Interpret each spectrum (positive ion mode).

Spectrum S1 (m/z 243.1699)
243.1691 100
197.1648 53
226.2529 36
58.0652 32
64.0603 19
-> The ion is C12H23N2O3+. Likely class: Carboxylic acids and derivatives. Eluted at 307 s. Energy setting: 50.
Annotated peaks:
  243.1691 C12H23N2O3+ (precursor)
  197.1648 C11H21N2O+ (CH2O2 lost)
  58.0652 C3H8N+

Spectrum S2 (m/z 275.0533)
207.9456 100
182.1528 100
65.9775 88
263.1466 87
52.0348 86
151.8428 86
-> No confident match or formula. Eluted at 309 s. Energy setting: 50.

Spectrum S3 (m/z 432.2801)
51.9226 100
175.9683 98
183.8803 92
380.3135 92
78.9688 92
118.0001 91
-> Unassigned. Eluted at 319 s. Energy setting: 50.

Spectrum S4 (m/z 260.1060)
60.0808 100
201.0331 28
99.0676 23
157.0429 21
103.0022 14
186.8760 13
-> Tentative composition C10H18N3O3S+. Eluted at 325 s. Energy setting: 50.
Annotated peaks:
  201.0331 C7H9N2O3S+ (C3H9N lost)
  157.0429 C6H9N2OS+
  60.0808 C3H10N+

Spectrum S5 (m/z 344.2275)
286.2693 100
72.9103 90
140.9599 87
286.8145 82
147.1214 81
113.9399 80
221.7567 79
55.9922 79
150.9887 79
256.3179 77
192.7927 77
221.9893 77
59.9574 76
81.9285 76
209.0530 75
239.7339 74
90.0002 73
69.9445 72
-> Unknown. Eluted at 338 s. Energy setting: 50.

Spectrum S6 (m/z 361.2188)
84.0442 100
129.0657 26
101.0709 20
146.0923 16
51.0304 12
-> Formula only (level 4): C14H28N6O5, [M+H]+. Eluted at 355 s. Energy setting: 50.
Annotated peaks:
  146.0923 C5H12N3O2+
  129.0657 C5H9N2O2+
  101.0709 C4H9N2O+
  84.0442 C4H6NO+

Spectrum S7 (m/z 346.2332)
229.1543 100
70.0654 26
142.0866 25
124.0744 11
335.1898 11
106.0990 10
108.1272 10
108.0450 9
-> The ion is C16H32N3O5+. Likely class: Carboxylic acids and derivatives. Eluted at 360 s. Energy setting: 50.
Annotated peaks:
  229.1543 C11H21N2O3+
  142.0866 C7H12NO2+
  108.0450 C6H6NO+
  70.0654 C4H8N+

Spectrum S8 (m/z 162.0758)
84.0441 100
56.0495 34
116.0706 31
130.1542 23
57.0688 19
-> Ion C6H12NO4+, likely [M+H]+ of C6H11NO4; structure open. Eluted at 374 s. Energy setting: 50.
Annotated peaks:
  116.0706 C5H10NO2+ (CH2O2 lost)
  84.0441 C4H6NO+ (C2H6O3 lost)
  56.0495 C3H6N+
Candidates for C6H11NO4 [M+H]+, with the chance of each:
  Glutamic acid gamma methyl ester, COC(=O)CCC(N)C(=O)O, p=48%
  methyl glutamate, COC(=O)C(N)CCC(=O)O, p=5%
  3-aminoadipic acid, NC(CCC(=O)O)CC(=O)O, p=4%
  something else, p=43%

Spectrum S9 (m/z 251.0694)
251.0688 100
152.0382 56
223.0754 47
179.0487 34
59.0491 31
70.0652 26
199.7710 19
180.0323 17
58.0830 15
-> The ion is C8H15N2O5S+. Eluted at 383 s. Energy setting: 50.
Annotated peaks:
  251.0688 C8H15N2O5S+ (precursor)
  223.0754 C7H15N2O4S+ (CO lost)
  180.0323 C5H10NO4S+ (C3H5NO lost)
  179.0487 C5H11N2O3S+ (C3H4O2 lost)
  152.0382 C4H10NO3S+ (C4H5NO2 lost)
  70.0652 C4H8N+
  59.0491 C3H7O+

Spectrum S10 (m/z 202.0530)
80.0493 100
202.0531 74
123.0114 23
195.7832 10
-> The ion is C8H12NO3S+. Likely class: Pyridines and derivatives. Eluted at 407 s. Energy setting: 50.
Annotated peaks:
  202.0531 C8H12NO3S+ (precursor)
  123.0114 C3H7O3S+ (C5H5N lost)
  80.0493 C5H6N+
Candidates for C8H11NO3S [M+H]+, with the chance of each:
  3-pyridin-1-ium-1-ylpropane-1-sulfonic acid, O=S(=O)([O-])CCC[n+]1ccccc1, p=15%
  something else, p=85%

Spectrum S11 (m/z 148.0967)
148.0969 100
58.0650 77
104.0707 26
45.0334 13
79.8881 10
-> The ion is C6H14NO3+. Eluted at 409 s. Energy setting: 50.
Annotated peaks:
  148.0969 C6H14NO3+ (precursor)
  104.0707 C4H10NO2+ (C2H4O lost)
  58.0650 C3H8N+ (C3H6O3 lost)
  45.0334 C2H5O+

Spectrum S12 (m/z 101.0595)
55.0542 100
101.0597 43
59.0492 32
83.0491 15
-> Ion C5H9O2+, likely [M+H]+ of C5H8O2; structure open. Likely class: Lactones. Eluted at 410 s. Energy setting: 50.
Annotated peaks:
  101.0597 C5H9O2+ (precursor)
  83.0491 C5H7O+ (H2O lost)
  59.0492 C3H7O+ (C2H2O lost)
  55.0542 C4H7+ (CH2O2 lost)
Candidates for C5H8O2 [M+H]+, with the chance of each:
  5-valerolactone, O=C1CCCCO1, p=47%
  pent-2-enoic acid, CCC=CC(=O)O, p=9%
  4-ethyloxetan-2-one, CCC1CC(=O)O1, p=5%
  something else, p=39%

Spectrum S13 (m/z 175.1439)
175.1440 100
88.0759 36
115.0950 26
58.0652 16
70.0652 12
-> The ion is C8H19N2O2+. Eluted at 426 s. Energy setting: 50.
Annotated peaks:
  175.1440 C8H19N2O2+ (precursor)
  88.0759 C4H10NO+ (C4H9NO lost)
  70.0652 C4H8N+
  58.0652 C3H8N+

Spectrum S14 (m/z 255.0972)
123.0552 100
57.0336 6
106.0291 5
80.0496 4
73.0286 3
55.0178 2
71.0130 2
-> [M]+, C11H15N2O5, NC(=O)c1ccc[n+](C2OC(CO)C(O)C2O)c1, Nicotinamide riboside [level 2]. Belongs to Organic oxygen compounds / Organooxygen compounds. Eluted at 439 s. Energy setting: 50.
Annotated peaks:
  123.0552 C6H7N2O+
  106.0291 C6H4NO+
  80.0496 C5H6N+
  73.0286 C3H5O2+
  71.0130 C3H3O2+
  57.0336 C3H5O+
  55.0178 C3H3O+

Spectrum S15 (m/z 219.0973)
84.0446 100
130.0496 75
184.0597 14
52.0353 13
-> The ion is C8H15N2O5+. Likely class: Carboxylic acids and derivatives. Eluted at 441 s. Energy setting: 50.
Annotated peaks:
  184.0597 C8H10NO4+ (H2O + NH3 lost)
  130.0496 C5H8NO3+ (C3H7NO2 lost)
  84.0446 C4H6NO+
Candidates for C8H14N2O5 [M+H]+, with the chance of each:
  Alanine glutamate, CC(N)C(=O)NC(CCC(=O)O)C(=O)O, p=15%
  CC(NC(=O)CCC(N)C(=O)O)C(=O)O, p=6%
  something else, p=79%

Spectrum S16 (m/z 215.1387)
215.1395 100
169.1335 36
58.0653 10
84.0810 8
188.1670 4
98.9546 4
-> Ion C10H19N2O3+, likely [M+H]+ of C10H18N2O3; structure open. Likely class: Carboxylic acids and derivatives. Eluted at 443 s. Energy setting: 50.
Annotated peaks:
  215.1395 C10H19N2O3+ (precursor)
  169.1335 C9H17N2O+ (CH2O2 lost)
  84.0810 C5H10N+
  58.0653 C3H8N+

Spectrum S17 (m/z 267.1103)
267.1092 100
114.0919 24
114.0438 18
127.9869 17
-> The ion is C11H20KN2O3+. This ion alone may not settle the call. Eluted at 447 s. Energy setting: 50.
Annotated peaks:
  267.1092 C11H20KN2O3+ (precursor)
  114.0919 C6H12NO+

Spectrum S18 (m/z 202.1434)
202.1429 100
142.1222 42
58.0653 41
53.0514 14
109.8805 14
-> The ion is C10H20NO3+. Likely class: Carboxylic acids and derivatives. Eluted at 449 s. Energy setting: 50.
Annotated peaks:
  202.1429 C10H20NO3+ (precursor)
  142.1222 C8H16NO+ (C2H4O2 lost)
  58.0653 C3H8N+

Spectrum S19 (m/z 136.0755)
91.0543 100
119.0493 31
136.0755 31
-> The ion is C8H10NO+. Possibly formed in the source. Eluted at 453 s. Energy setting: 50.
Annotated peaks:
  136.0755 C8H10NO+ (precursor)
  119.0493 C8H7O+ (NH3 lost)
  91.0543 C7H7+ (CH3NO lost)

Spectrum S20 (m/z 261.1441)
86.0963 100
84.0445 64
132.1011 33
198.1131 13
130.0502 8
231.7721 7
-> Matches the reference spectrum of gamma-Glutamylleucine. Formula C11H20N2O5, ion [M+H]+, structure CC(C)CC(NC(=O)CCC(N)C(=O)O)C(=O)O. Stereochemistry is not determined. Belongs to Organic acids and derivatives > Carboxylic acids and derivatives. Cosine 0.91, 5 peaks. Eluted at 461 s. Energy setting: 50.
Annotated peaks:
  198.1131 C10H16NO3+ (CH5NO2 lost)
  132.1011 C6H14NO2+
  130.0502 C5H8NO3+
  86.0963 C5H12N+
  84.0445 C4H6NO+

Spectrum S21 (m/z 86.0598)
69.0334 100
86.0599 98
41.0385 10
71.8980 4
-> The ion is C4H8NO+. Eluted at 461 s. Energy setting: 50.
Annotated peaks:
  86.0599 C4H8NO+ (precursor)
  69.0334 C4H5O+ (NH3 lost)
  41.0385 C3H5+ (CH3NO lost)

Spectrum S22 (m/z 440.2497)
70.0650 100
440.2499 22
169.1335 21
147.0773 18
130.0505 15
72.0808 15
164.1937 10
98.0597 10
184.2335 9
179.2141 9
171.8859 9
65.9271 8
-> Ion C20H34N5O6+, likely [M+H]+ of C20H33N5O6; structure open. Likely class: Polypeptides. Eluted at 488 s. Energy setting: 50.
Annotated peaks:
  440.2499 C20H34N5O6+ (precursor)
  169.1335 C9H17N2O+
  147.0773 C5H11N2O3+
  130.0505 C5H8NO3+
  98.0597 C5H8NO+
  72.0808 C4H10N+
  70.0650 C4H8N+
Candidates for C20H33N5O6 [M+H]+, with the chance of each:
  CC(C)C(N)C(=O)N1CCCC1C(=O)N1CCCC1C(=O)NC(CCC(N)=O)C(=O)O (in silico), p=8%
  CC(C)C(NC(=O)C1CCCN1C(=O)C1CCCN1)C(=O)NC(CCC(N)=O)C(=O)O (in silico), p=6%
  something else, p=86%

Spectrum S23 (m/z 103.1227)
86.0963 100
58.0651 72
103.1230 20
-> Ion C5H15N2+, likely [M+H]+ of C5H14N2; structure open. Likely class: Organonitrogen compounds. Eluted at 489 s. Energy setting: 50.
Annotated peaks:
  103.1230 C5H15N2+ (precursor)
  86.0963 C5H12N+ (NH3 lost)
  58.0651 C3H8N+ (C2H7N lost)
Candidates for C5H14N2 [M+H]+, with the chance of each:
  Dimethylaminopropylamine, CN(C)CCCN, p=33%
  N'-ethylpropane-1,3-diamine, CCNCCCN, p=4%
  something else, p=63%

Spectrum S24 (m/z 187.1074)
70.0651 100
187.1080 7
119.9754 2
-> Ion C8H15N2O3+, likely [M+H]+ of C8H14N2O3; structure open. Likely class: Carboxylic acids and derivatives. Eluted at 489 s. Energy setting: 50.
Annotated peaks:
  187.1080 C8H15N2O3+ (precursor)
  70.0651 C4H8N+
Candidates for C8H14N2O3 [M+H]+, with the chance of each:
  H-pro-ala-oh, CC(NC(=O)C1CCCN1)C(=O)O, p=31%
  Alanyl-proline, CC(N)C(=O)N1CCCC1C(=O)O, p=4%
  something else, p=65%

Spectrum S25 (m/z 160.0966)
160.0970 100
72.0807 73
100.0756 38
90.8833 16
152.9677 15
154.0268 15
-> The ion is C7H14NO3+. Likely class: Carboxylic acids and derivatives. Eluted at 490 s. Energy setting: 50.
Annotated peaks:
  160.0970 C7H14NO3+ (precursor)
  100.0756 C5H10NO+ (C2H4O2 lost)
  72.0807 C4H10N+ (C3H4O3 lost)

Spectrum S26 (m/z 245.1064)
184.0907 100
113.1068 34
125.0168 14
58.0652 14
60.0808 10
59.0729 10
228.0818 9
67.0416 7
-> The ion is C9H17N4O2S+. Eluted at 527 s. Energy setting: 50.
Annotated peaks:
  184.0907 C8H14N3S+ (CH3NO2 lost)
  125.0168 C5H5N2S+
  113.1068 C6H13N2+
  60.0808 C3H10N+
  58.0652 C3H8N+

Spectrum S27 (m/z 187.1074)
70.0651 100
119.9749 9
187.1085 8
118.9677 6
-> Ion C8H15N2O3+, likely [M+H]+ of C8H14N2O3; structure open. Likely class: Carboxylic acids and derivatives. Eluted at 529 s. Energy setting: 50.
Annotated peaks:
  187.1085 C8H15N2O3+ (precursor)
  70.0651 C4H8N+
Candidates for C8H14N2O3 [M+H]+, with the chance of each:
  H-pro-ala-oh, CC(NC(=O)C1CCCN1)C(=O)O, p=21%
  Alanyl-proline, CC(N)C(=O)N1CCCC1C(=O)O, p=4%
  something else, p=75%

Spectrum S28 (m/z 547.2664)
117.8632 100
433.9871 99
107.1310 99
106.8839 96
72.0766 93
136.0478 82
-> No confident match or formula. Eluted at 541 s. Energy setting: 50.

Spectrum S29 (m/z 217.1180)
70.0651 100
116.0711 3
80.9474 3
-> The ion is C9H17N2O4+. Likely class: Carboxylic acids and derivatives. Eluted at 555 s. Energy setting: 50.
Annotated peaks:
  70.0651 C4H8N+
Candidates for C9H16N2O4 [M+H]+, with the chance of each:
  2,5-Bis(acetylamino)pentanoic acid, CC(=O)NCCCC(NC(C)=O)C(=O)O, p=30%
  something else, p=70%

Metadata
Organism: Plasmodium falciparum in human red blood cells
Instrument: Thermo Orbitrap Exploris 240
This injection: treatment: vehicle (DMSO); health: infected; material: red blood cells; time: 8 h; strain: PfD7-GFP; chromatography: HILIC; Atlantis Premier BEH Z-HILIC (100 x 2.1mm, 1.7um)
Title: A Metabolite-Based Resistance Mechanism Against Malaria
